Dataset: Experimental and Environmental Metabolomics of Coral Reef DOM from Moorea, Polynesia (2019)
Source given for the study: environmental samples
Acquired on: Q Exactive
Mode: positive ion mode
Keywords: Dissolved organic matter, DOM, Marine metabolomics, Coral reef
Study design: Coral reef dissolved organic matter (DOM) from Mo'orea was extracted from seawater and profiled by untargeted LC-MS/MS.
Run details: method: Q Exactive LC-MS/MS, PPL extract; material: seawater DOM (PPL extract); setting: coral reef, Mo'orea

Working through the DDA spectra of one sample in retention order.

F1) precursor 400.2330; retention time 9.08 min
207.1016:100[C12H15O3+] 177.1273:44[C12H17O+] 87.0441:34[C4H7O2+] 121.0647:32[C8H9O+] 263.1642:16[C16H23O3+] 163.0753:9[C10H11O2+] 219.1379:7[C14H19O2+] 327.1440:3 177.0931:3 135.0804:1 103.0390:1
Call: Likely formula C20H30O7 ([M+NH4]+, ion C20H34NO7+). Class: Benzene and substituted derivatives.
Ranked candidates for C20H30O7 [M+NH4]+: Cc1cc(CCC(=O)OCCOCCOCC(=O)O)cc(C(C)(C)C)c1O (in silico) 10%; not listed 90%

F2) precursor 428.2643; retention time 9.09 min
207.1014:100[C12H15O3+] 236.1486:48[C10H22NO5+] 121.0647:47[C8H9O+] 81.0700:34[C6H9+] 87.0442:30[C4H7O2+] 109.1012:30[C8H13+] 107.0853:29[C8H11+] 93.0700:28[C7H9+] 135.0806:27[C9H11O+] 428.2589:27 145.1016:26[C11H13+] 133.1018:24[C10H13+] 177.1281:24[C12H17O+] 95.0858:24[C7H11+] 123.0807:23[C8H11O+] 119.0860:22[C9H11+] 121.1016:22[C9H13+] 159.1170:21[C12H15+]
Call: Composition C22H38NO7+; not identified further.

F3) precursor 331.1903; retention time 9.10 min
331.1902:100[C20H27O4+ (precursor)] 313.1799:43[C20H25O3+] 109.1013:31[C8H13+] 159.0806:24[C11H11O+] 285.1852:24[C19H25O2+] 111.1169:20[C8H15+] 107.0855:20[C8H11+] 81.0701:18[C6H9+] 133.1012:17[C10H13+] 295.1695:17[C20H23O2+] 267.1748:16[C19H23O+] 95.0854:16[C7H11+] 145.1014:16[C11H13+] 157.1013:15[C12H13+] 271.1696:15[C18H23O2+] 131.0854:14[C10H11+] 121.1014:14[C9H13+] 119.0856:13[C9H11+]
Call: Composition C20H27O4+; not identified further.

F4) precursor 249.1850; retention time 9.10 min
249.1849:100[C16H25O2+ (precursor)] 189.1638:26[C14H21+] 203.1794:25[C15H23+] 163.1481:23[C12H19+] 147.1168:21[C11H15+] 133.1012:18[C10H13+] 221.1901:18[C15H25O+] 161.1326:14[C12H17+] 177.1637:13[C13H21+] 107.0855:11[C8H11+] 213.1637:11[C16H21+] 95.0855:10[C7H11+] 121.1012:9[C9H13+] 231.1744:9[C16H23O+] 207.1743:7[C14H23O+] 165.1274:7[C11H17O+] 119.0855:7[C9H11+] 109.1012:6[C8H13+]
Call: Composition C16H25O2+; not identified further.

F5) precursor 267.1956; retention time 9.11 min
249.1850:100[C16H25O2+] 142.1227:25 189.1638:19[C14H21+] 203.1795:16[C15H23+] 163.1481:15[C12H19+] 221.1901:14[C15H25O+] 147.1169:13[C11H15+] 133.1012:11[C10H13+] 161.1326:9[C12H17+] 177.1638:8[C13H21+] 213.1639:8[C16H21+] 231.1744:7[C16H23O+] 95.0855:6[C7H11+] 107.0855:6[C8H11+] 121.1012:5[C9H13+] 207.1744:5[C14H23O+] 119.0856:4[C9H11+] 165.1274:4[C11H17O+]
Call: Likely formula C16H26O3 ([M+H]+, ion C16H27O3+).
